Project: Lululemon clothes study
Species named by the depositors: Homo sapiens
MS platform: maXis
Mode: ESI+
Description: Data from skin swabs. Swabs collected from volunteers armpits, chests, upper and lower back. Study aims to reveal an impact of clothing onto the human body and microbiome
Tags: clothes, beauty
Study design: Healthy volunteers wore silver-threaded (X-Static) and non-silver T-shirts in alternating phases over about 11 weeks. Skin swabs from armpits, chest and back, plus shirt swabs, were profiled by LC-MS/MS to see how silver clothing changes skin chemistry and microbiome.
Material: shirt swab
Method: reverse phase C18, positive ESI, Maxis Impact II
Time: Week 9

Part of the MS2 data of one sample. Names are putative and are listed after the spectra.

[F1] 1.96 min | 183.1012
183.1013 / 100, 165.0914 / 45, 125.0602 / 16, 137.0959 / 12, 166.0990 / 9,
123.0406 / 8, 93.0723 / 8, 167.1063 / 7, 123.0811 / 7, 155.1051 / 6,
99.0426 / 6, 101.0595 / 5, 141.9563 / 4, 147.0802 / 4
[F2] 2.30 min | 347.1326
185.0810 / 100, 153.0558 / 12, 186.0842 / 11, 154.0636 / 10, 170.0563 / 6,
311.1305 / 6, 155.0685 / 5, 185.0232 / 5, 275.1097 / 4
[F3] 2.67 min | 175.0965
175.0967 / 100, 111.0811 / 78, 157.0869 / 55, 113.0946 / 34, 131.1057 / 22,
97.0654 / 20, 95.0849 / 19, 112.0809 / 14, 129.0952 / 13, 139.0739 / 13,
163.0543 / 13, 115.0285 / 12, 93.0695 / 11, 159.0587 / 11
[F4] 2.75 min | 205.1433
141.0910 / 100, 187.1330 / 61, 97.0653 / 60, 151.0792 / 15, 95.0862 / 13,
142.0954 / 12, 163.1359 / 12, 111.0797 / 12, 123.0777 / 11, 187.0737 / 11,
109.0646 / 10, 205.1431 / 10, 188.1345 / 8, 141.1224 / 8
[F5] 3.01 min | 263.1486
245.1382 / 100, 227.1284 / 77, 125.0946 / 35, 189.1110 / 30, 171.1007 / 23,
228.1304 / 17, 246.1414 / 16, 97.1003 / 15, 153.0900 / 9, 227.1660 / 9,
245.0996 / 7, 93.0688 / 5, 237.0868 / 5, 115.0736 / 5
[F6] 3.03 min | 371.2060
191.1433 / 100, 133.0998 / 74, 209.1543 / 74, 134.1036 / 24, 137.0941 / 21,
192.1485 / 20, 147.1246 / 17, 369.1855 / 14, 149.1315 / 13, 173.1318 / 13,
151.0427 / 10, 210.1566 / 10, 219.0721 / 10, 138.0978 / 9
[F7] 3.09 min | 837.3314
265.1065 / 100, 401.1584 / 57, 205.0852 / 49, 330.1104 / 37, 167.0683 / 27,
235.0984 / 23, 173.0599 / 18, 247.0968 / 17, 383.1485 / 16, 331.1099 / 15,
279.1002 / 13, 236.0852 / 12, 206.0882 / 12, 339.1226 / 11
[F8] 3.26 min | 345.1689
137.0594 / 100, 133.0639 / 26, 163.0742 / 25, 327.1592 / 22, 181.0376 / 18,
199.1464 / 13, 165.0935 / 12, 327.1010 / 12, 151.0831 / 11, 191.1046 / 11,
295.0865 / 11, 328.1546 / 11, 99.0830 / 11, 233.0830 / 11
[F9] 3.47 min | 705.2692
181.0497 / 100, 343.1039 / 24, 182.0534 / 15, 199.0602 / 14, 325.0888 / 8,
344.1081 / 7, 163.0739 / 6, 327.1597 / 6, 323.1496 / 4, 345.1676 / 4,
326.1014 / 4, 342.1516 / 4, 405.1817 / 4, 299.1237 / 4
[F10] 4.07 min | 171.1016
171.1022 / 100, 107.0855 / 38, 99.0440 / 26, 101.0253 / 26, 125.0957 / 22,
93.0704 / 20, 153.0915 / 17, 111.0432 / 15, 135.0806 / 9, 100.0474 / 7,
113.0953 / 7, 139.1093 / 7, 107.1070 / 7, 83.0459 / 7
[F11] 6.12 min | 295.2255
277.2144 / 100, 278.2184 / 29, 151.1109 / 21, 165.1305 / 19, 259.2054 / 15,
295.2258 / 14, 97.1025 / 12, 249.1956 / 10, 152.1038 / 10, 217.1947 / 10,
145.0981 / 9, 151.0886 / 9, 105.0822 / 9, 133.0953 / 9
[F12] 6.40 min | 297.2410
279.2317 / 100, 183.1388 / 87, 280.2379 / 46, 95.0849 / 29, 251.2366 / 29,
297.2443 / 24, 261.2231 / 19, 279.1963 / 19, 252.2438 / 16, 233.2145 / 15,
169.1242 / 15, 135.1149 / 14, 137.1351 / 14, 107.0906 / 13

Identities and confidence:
F1 (183.1012): C10H15O3+; most likely C10H14O3 as [M+H]+. No structure assigned.
Peaks: 99.0426 C5H7O2+; 101.0595 C5H9O2+; 123.0811 C8H11O+; 125.0602 C7H9O2+; 137.0959 C9H13O+; 147.0802 C10H11O+; 155.1051 C9H15O2+; 165.0914 C10H13O2+; 183.1013 C10H15O3+ (precursor)
F2 (347.1326): C15H23O9+; most likely C15H22O9 as [M+H]+. No structure assigned. Likely class: Organooxygen compounds.
Peaks: 153.0558 C8H9O3+; 155.0685 C8H11O3+; 185.0810 C9H13O4+; 275.1097 C12H19O7+
F3 (175.0965): Ion formula C8H15O4+; adduct and structure open.
Peaks: 93.0695 C7H9+; 95.0849 C7H11+; 97.0654 C6H9O+; 111.0811 C7H11O+; 113.0946 C7H13O+; 131.1057 C7H15O2+; 139.0739 C8H11O2+; 157.0869 C8H13O3+; 175.0967 C8H15O4+ (precursor)
F4 (205.1433): C10H21O4+; most likely C10H20O4 as [M+H]+. No structure assigned.
Peaks: 95.0862 C7H11+; 97.0653 C6H9O+; 109.0646 C7H9O+; 111.0797 C7H11O+; 141.0910 C8H13O2+; 187.1330 C10H19O3+; 205.1431 C10H21O4+ (precursor)
F5 (263.1486): C12H23O6+; most likely C12H22O6 as [M+H]+. No structure assigned. Likely class: Hydroxy acids and derivatives.
Peaks: 93.0688 C7H9+; 97.1003 C7H13+; 115.0736 C6H11O2+; 125.0946 C8H13O+; 153.0900 C9H13O2+; 171.1007 C9H15O3+; 189.1110 C9H17O4+; 227.1284 C12H19O4+; 245.1382 C12H21O5+
F6 (371.2060): Ion formula C19H31O7+; adduct and structure open.
Peaks: 133.0998 C10H13+; 149.1315 C11H17+; 173.1318 C13H17+; 191.1433 C13H19O+; 209.1543 C13H21O2+
F7 (837.3314): Ion formula C44H53O16+; adduct and structure open.
Peaks: 173.0599 C11H9O2+; 205.0852 C12H13O3+; 235.0984 C13H15O4+; 247.0968 C14H15O4+; 265.1065 C14H17O5+; 279.1002 C18H15O3+; 331.1099 C25H15O+; 339.1226 C20H19O5+; 383.1485 C22H23O6+
F8 (345.1689): Ion formula C20H25O5+; adduct and structure open.
Peaks: 133.0639 C9H9O+; 137.0594 C8H9O2+; 163.0742 C10H11O2+; 191.1046 C12H15O2+; 199.1464 C15H19+; 233.0830 C13H13O4+; 327.1592 C20H23O4+
F9 (705.2692): C35H45O15+; most likely C35H44O15 as [M+H]+. No structure assigned. Likely class: Lignan glycosides.
Candidates for C35H44O15 [M+H]+, with the chance of each: COc1cc(CC(CO)C(CO)Cc2ccc(OC3OC(COC(=O)c4cc(OC)c(O)c(OC)c4)C(O)C(O)C3O)c(OC)c2)ccc1O (in silico), p=0.16; something else, p=0.84
Peaks: 163.0739 C10H11O2+; 181.0497 C9H9O4+; 199.0602 C9H11O5+; 323.1496 C17H23O6+; 327.1597 C20H23O4+; 343.1039 C15H19O9+
F10 (171.1016): Ion formula C9H15O3+; adduct and structure open.
Peaks: 93.0704 C7H9+; 99.0440 C5H7O2+; 101.0253 C4H5O3+; 107.0855 C8H11+; 111.0432 C6H7O2+; 113.0953 C7H13O+; 125.0957 C8H13O+; 135.0806 C9H11O+; 153.0915 C9H13O2+; 171.1022 C9H15O3+ (precursor)
F11 (295.2255): Ion formula C18H31O3+; adduct and structure open.
Peaks: 97.1025 C7H13+; 151.1109 C10H15O+; 217.1947 C16H25+; 259.2054 C18H27O+; 277.2144 C18H29O2+; 295.2258 C18H31O3+ (precursor)
F12 (297.2410): Ion formula C18H33O3+; adduct and structure open.
Peaks: 95.0849 C7H11+; 169.1242 C10H17O2+; 183.1388 C11H19O2+; 251.2366 C17H31O+; 261.2231 C18H29O+; 279.2317 C18H31O2+; 297.2443 C18H33O3+ (precursor)
